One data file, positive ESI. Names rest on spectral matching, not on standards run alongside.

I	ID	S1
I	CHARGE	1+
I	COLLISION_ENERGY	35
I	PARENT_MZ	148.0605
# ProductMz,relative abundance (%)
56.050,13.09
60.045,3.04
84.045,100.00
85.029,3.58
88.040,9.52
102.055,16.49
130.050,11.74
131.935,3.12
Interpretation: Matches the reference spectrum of glutamic acid. Formula C5H9NO4, ion [M+H]+, structure NC(CCC(=O)O)C(=O)O. Regioisomers cannot be ruled out by MS2. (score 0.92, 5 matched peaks). Elutes at 0.9 min.
Assigned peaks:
130.050 C5H8NO3+ loss of H2O
102.055 C4H8NO2+ loss of CH2O2
85.029 C4H5O2+ loss of CH5NO2
84.045 C4H6NO+ loss of CH2O2 + H2O
56.050 C3H6N+ loss of C2H4O4

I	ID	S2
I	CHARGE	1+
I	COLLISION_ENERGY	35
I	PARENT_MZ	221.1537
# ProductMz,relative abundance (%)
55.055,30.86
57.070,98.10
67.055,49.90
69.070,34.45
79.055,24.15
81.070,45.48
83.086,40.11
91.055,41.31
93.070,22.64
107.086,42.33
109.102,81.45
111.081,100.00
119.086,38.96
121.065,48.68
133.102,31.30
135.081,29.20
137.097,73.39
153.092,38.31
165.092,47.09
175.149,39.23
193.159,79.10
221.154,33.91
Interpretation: Ion formula C14H21O2+; adduct and structure open. Elutes at 0.8 min.
Assigned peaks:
221.154 C14H21O2+ (precursor)
193.159 C13H21O+ loss of CO
175.149 C13H19+ loss of CH2O2
165.092 C10H13O2+ loss of C4H8
153.092 C9H13O2+ loss of C5H8
137.097 C9H13O+ loss of C5H8O
135.081 C9H11O+ loss of C5H10O
133.102 C10H13+ loss of C4H8O2
121.065 C8H9O+
119.086 C9H11+
111.081 C7H11O+
109.102 C8H13+
107.086 C8H11+
93.070 C7H9+
91.055 C7H7+
83.086 C6H11+
81.070 C6H9+
79.055 C6H7+
69.070 C5H9+
67.055 C5H7+
57.070 C4H9+
55.055 C4H7+

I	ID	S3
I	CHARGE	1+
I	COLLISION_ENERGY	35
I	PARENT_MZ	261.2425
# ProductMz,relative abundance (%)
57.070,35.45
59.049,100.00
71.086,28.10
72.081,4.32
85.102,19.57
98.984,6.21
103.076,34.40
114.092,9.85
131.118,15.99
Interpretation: C15H33O3+; most likely C15H32O3 as [M+H]+. No structure assigned. Likely class: Organooxygen compounds. Elutes at 0.9 min.
Structure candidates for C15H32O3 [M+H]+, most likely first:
1-[2-(2-methoxyethoxy)ethoxy]decane, CCCCCCCCCCOCCOCCOC (0.45)
other (0.55)
Assigned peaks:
103.076 C5H11O2+
85.102 C6H13+
71.086 C5H11+
59.049 C3H7O+
57.070 C4H9+

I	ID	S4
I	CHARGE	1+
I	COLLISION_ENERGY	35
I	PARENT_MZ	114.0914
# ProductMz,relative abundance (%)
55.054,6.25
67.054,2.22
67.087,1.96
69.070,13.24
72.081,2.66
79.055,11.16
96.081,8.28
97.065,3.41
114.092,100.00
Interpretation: Ion formula C6H12NO+; adduct and structure open. Possibly formed in the source. Elutes at 0.7 min.
Assigned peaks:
114.092 C6H12NO+ (precursor)
97.065 C6H9O+ loss of NH3
96.081 C6H10N+ loss of H2O
79.055 C6H7+ loss of H2O + NH3
72.081 C4H10N+ loss of C2H2O
69.070 C5H9+ loss of CH3NO
67.054 C5H7+ loss of CH5NO
55.054 C4H7+ loss of C2H5NO

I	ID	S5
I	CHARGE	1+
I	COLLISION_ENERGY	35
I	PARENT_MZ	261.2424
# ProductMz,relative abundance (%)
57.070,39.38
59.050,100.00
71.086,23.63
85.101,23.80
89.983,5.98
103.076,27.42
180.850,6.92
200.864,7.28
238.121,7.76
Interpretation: C15H33O3+; most likely C15H32O3 as [M+H]+. No structure assigned. Likely class: Organooxygen compounds. Elutes at 0.6 min.
Structure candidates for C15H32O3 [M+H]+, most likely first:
1-[2-(2-methoxyethoxy)ethoxy]decane, CCCCCCCCCCOCCOCCOC (0.45)
other (0.55)
Assigned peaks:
103.076 C5H11O2+
85.101 C6H13+
71.086 C5H11+
59.050 C3H7O+
57.070 C4H9+

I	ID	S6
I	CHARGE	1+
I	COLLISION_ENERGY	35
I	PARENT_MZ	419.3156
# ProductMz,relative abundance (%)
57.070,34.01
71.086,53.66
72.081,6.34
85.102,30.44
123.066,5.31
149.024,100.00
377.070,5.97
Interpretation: Formula only (level 4): C26H42O4, [M+H]+. Elutes at 0.8 min.
Assigned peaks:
149.024 C8H5O3+
123.066 C4H11O4+
85.102 C6H13+
71.086 C5H11+
57.070 C4H9+

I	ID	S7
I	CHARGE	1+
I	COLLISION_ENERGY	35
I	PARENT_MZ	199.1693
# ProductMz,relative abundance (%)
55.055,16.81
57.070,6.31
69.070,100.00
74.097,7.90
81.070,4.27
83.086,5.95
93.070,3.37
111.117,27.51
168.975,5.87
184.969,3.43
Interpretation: Ion formula C12H23O2+; adduct and structure open. Elutes at 0.5 min.
Assigned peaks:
111.117 C8H15+ loss of C4H8O2
83.086 C6H11+
81.070 C6H9+
69.070 C5H9+
57.070 C4H9+
55.055 C4H7+

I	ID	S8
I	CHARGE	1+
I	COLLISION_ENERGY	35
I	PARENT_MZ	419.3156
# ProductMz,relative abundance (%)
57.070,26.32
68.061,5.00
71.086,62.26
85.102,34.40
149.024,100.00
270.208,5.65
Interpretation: Best formula C26H42O4 as [M+H]+; not identified further. Elutes at 0.5 min.
Assigned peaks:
149.024 C8H5O3+
85.102 C6H13+
71.086 C5H11+
57.070 C4H9+

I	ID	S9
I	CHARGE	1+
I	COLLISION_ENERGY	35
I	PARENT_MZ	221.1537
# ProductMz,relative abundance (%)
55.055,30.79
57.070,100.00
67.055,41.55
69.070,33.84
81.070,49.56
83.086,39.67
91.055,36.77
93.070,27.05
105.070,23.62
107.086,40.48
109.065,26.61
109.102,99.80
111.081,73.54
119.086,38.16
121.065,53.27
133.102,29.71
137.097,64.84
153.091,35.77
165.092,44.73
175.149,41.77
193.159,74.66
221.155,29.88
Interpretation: Ion formula C14H21O2+; adduct and structure open. Elutes at 0.5 min.
Assigned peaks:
221.155 C14H21O2+ (precursor)
193.159 C13H21O+ loss of CO
175.149 C13H19+ loss of CH2O2
165.092 C10H13O2+ loss of C4H8
153.091 C9H13O2+ loss of C5H8
137.097 C9H13O+ loss of C5H8O
133.102 C10H13+ loss of C4H8O2
121.065 C8H9O+
119.086 C9H11+
111.081 C7H11O+
109.102 C8H13+
109.065 C7H9O+
107.086 C8H11+
105.070 C8H9+
93.070 C7H9+
91.055 C7H7+
83.086 C6H11+
81.070 C6H9+
69.070 C5H9+
67.055 C5H7+
57.070 C4H9+
55.055 C4H7+

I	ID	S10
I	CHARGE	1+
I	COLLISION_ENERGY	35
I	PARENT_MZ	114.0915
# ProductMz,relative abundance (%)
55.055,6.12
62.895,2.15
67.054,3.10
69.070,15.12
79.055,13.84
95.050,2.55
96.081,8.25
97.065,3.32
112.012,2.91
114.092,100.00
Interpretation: Ion formula C6H12NO+; adduct and structure open. Elutes at 0.5 min.
Assigned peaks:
114.092 C6H12NO+ (precursor)
97.065 C6H9O+ loss of NH3
96.081 C6H10N+ loss of H2O
79.055 C6H7+ loss of H2O + NH3
69.070 C5H9+ loss of CH3NO
67.054 C5H7+ loss of CH5NO
55.055 C4H7+ loss of C2H5NO

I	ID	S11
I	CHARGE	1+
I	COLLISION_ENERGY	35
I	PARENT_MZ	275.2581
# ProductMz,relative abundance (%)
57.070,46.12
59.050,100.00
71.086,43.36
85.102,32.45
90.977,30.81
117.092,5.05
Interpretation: C16H35O3+; most likely C16H34O3 as [M+H]+. No structure assigned. Elutes at 0.6 min.
Structure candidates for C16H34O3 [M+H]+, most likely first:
1-(1-decoxypropan-2-yloxy)propan-2-ol, CCCCCCCCCCOCC(C)OCC(C)O (0.11)
CC(C)CCCC(C)CCOCC(C)OCC(C)O (in silico) (0.08)
other (0.81)
Assigned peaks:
117.092 C6H13O2+
85.102 C6H13+
71.086 C5H11+
59.050 C3H7O+
57.070 C4H9+

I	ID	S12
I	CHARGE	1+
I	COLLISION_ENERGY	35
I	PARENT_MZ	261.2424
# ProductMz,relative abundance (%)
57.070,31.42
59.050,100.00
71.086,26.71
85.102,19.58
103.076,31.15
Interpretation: C15H33O3+; most likely C15H32O3 as [M+H]+. No structure assigned. Likely class: Organooxygen compounds. Elutes at 0.5 min.
Structure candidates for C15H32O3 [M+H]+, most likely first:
1-[2-(2-methoxyethoxy)ethoxy]decane, CCCCCCCCCCOCCOCCOC (0.45)
other (0.55)
Assigned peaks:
103.076 C5H11O2+
85.102 C6H13+
71.086 C5H11+
59.050 C3H7O+
57.070 C4H9+

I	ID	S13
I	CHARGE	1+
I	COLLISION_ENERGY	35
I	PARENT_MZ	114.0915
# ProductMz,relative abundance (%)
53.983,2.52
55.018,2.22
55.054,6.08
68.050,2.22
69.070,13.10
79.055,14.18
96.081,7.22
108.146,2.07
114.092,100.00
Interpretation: Ion formula C6H12NO+; adduct and structure open. Elutes at 0.6 min.
Assigned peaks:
114.092 C6H12NO+ (precursor)
96.081 C6H10N+ loss of H2O
79.055 C6H7+ loss of H2O + NH3
69.070 C5H9+ loss of CH3NO
68.050 C4H6N+ loss of C2H6O
55.054 C4H7+ loss of C2H5NO
55.018 C3H3O+ loss of C3H9N

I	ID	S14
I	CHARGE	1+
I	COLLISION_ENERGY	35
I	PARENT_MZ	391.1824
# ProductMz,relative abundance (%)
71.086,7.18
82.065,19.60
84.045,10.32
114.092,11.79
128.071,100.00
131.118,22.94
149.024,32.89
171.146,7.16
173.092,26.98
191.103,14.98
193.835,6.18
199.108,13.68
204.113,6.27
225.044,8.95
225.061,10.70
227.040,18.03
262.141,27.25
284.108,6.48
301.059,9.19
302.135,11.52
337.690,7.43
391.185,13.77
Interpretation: C15H27N4O8+; most likely C15H26N4O8 as [M+H]+. No structure assigned. Elutes at 0.9 min.
Structure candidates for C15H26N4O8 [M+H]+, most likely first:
alanyl-gamma-glutamyl-meso-diaminopimelic acid, CC(N)C(=O)NC(CCC(=O)NC(CCCC(N)C(=O)O)C(=O)O)C(=O)O (0.48)
CC(NC(=O)C(CCCC(N)C(=O)O)NC(=O)CCC(N)C(=O)O)C(=O)O (0.07)
other (0.45)
Assigned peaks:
391.185 C15H27N4O8+ (precursor)
302.135 C12H20N3O6+ loss of C3H7NO2
262.141 C10H20N3O5+
225.061 C7H13O8+
204.113 C11H14N3O+
199.108 C9H15N2O3+
191.103 C7H15N2O4+
173.092 C7H13N2O3+
149.024 C8H5O3+
131.118 C6H15N2O+
128.071 C6H10NO2+
114.092 C6H12NO+
84.045 C4H6NO+
82.065 C5H8N+
71.086 C5H11+

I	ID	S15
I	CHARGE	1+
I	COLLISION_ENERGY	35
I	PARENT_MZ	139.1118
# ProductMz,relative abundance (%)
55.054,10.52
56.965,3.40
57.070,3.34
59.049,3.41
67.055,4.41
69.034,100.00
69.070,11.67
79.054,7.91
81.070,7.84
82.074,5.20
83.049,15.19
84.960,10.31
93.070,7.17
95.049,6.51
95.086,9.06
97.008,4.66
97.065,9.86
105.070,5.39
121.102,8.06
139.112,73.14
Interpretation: [M+H]+ of C9H14O. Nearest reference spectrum Isophorone, O=C1C=C(C)CC(C)(C)C1; the fit is partial, so an isomer is as likely. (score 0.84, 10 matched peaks). Elutes at 0.8 min.
Assigned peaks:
139.112 C9H15O+ (precursor)
121.102 C9H13+ loss of H2O
105.070 C8H9+ loss of CH6O
97.065 C6H9O+ loss of C3H6
95.086 C7H11+ loss of C2H4O
93.070 C7H9+ loss of C2H6O
83.049 C5H7O+ loss of C4H8
81.070 C6H9+ loss of C3H6O
79.054 C6H7+ loss of C3H8O
69.034 C4H5O+ loss of C5H10
67.055 C5H7+ loss of C4H8O
55.054 C4H7+ loss of C5H8O

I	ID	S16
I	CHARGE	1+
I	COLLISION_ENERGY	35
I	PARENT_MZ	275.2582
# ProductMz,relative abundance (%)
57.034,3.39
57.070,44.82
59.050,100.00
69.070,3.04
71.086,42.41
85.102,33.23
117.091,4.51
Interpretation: C16H35O3+; most likely C16H34O3 as [M+H]+. No structure assigned. Elutes at 0.9 min.
Structure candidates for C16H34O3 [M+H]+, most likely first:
1-(1-decoxypropan-2-yloxy)propan-2-ol, CCCCCCCCCCOCC(C)OCC(C)O (0.11)
CC(C)CCCC(C)CCOCC(C)OCC(C)O (in silico) (0.08)
other (0.81)
Assigned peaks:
117.091 C6H13O2+
85.102 C6H13+
71.086 C5H11+
59.050 C3H7O+
57.070 C4H9+

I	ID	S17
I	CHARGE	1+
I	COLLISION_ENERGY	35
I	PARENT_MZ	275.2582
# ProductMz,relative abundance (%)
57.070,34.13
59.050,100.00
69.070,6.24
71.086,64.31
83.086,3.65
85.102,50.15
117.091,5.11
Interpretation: C16H35O3+; most likely C16H34O3 as [M+H]+. No structure assigned. Elutes at 0.5 min.
Structure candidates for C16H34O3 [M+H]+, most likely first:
1-(1-decoxypropan-2-yloxy)propan-2-ol, CCCCCCCCCCOCC(C)OCC(C)O (0.11)
CC(C)CCCC(C)CCOCC(C)OCC(C)O (in silico) (0.08)
other (0.81)
Assigned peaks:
117.091 C6H13O2+
85.102 C6H13+
71.086 C5H11+
69.070 C5H9+
59.050 C3H7O+
57.070 C4H9+

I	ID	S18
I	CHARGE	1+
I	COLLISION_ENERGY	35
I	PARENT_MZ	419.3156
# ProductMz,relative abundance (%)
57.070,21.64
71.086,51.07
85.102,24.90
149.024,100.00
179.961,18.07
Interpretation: Best formula C26H42O4 as [M+H]+; not identified further. Elutes at 0.6 min.
Assigned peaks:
149.024 C8H5O3+
85.102 C6H13+
71.086 C5H11+
57.070 C4H9+

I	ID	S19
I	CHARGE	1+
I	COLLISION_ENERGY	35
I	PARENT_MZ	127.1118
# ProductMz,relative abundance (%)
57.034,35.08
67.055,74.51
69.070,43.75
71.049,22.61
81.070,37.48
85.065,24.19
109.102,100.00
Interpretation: C8H15O+; most likely C8H14O as [M+H]+. No structure assigned. Elutes at 0.5 min.
Assigned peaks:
109.102 C8H13+ loss of H2O
85.065 C5H9O+ loss of C3H6
81.070 C6H9+ loss of C2H6O
71.049 C4H7O+ loss of C4H8
69.070 C5H9+ loss of C3H6O
67.055 C5H7+ loss of C3H8O
57.034 C3H5O+ loss of C5H10

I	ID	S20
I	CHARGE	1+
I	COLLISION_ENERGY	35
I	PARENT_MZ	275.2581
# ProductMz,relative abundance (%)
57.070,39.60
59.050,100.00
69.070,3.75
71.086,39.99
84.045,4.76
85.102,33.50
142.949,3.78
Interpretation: C16H35O3+; most likely C16H34O3 as [M+H]+. No structure assigned. Elutes at 0.7 min.
Structure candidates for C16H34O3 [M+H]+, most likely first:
1-(1-decoxypropan-2-yloxy)propan-2-ol, CCCCCCCCCCOCC(C)OCC(C)O (0.11)
CC(C)CCCC(C)CCOCC(C)OCC(C)O (in silico) (0.08)
other (0.81)
Assigned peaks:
85.102 C6H13+
71.086 C5H11+
59.050 C3H7O+
57.070 C4H9+

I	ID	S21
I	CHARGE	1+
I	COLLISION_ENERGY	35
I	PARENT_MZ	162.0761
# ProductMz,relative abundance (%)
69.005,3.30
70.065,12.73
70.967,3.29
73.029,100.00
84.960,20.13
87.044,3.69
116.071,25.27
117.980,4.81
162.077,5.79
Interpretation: Ion formula C6H12NO4+; adduct and structure open. Elutes at 0.5 min.
Assigned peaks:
162.077 C6H12NO4+ (precursor)
116.071 C5H10NO2+ loss of CH2O2
73.029 C3H5O2+ loss of C3H7NO2
70.065 C4H8N+ loss of C2H4O4

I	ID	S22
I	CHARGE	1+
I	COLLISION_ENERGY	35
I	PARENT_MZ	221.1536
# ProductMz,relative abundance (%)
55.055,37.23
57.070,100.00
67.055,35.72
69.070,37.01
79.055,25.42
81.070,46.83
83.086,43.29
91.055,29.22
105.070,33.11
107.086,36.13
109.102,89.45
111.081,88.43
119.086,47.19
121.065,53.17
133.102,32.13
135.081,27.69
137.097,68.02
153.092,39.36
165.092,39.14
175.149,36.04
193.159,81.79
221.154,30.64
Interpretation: Ion formula C14H21O2+; adduct and structure open. Elutes at 0.7 min.
Assigned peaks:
221.154 C14H21O2+ (precursor)
193.159 C13H21O+ loss of CO
175.149 C13H19+ loss of CH2O2
165.092 C10H13O2+ loss of C4H8
153.092 C9H13O2+ loss of C5H8
137.097 C9H13O+ loss of C5H8O
135.081 C9H11O+ loss of C5H10O
133.102 C10H13+ loss of C4H8O2
121.065 C8H9O+
119.086 C9H11+
111.081 C7H11O+
109.102 C8H13+
107.086 C8H11+
105.070 C8H9+
91.055 C7H7+
83.086 C6H11+
81.070 C6H9+
79.055 C6H7+
69.070 C5H9+
67.055 C5H7+
57.070 C4H9+
55.055 C4H7+

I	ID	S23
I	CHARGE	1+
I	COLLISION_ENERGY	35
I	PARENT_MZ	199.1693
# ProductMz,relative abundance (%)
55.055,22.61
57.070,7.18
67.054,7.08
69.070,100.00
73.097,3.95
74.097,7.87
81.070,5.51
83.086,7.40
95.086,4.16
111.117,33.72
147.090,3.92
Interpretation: Ion formula C12H23O2+; adduct and structure open. Elutes at 0.6 min.
Assigned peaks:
111.117 C8H15+ loss of C4H8O2
95.086 C7H11+
83.086 C6H11+
81.070 C6H9+
69.070 C5H9+
67.054 C5H7+
57.070 C4H9+
55.055 C4H7+

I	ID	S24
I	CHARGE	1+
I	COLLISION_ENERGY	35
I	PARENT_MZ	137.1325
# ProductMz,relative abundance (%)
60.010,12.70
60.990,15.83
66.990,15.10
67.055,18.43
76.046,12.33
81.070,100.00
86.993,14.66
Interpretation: Ion formula C10H17+; adduct and structure open. Elutes at 0.6 min.
Assigned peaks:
81.070 C6H9+ loss of C4H8
67.055 C5H7+ loss of C5H10

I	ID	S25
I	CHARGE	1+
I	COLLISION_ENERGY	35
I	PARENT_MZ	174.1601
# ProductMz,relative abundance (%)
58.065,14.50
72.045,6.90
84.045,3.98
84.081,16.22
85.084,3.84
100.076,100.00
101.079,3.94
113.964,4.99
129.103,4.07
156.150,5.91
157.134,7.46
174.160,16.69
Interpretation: Ion formula C8H20N3O+; adduct and structure open. Elutes at 0.8 min.
Assigned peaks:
174.160 C8H20N3O+ (precursor)
157.134 C8H17N2O+ loss of NH3
156.150 C8H18N3+ loss of H2O
129.103 C6H13N2O+ loss of C2H7N
100.076 C5H10NO+ loss of C3H10N2
84.081 C5H10N+ loss of C3H10N2O
72.045 C3H6NO+
58.065 C3H8N+

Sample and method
Species: Vibrio cholerae
Mass spectrometer: Thermo Fusion Orbitrap
Study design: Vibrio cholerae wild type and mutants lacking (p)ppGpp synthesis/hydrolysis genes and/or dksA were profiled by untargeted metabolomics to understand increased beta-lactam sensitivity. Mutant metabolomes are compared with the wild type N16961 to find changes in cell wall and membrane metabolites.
This injection: strain: N16961 background; material: bacterial cells; method: rp pos; factor: mutanat; sample source: Bacterial origin
Title: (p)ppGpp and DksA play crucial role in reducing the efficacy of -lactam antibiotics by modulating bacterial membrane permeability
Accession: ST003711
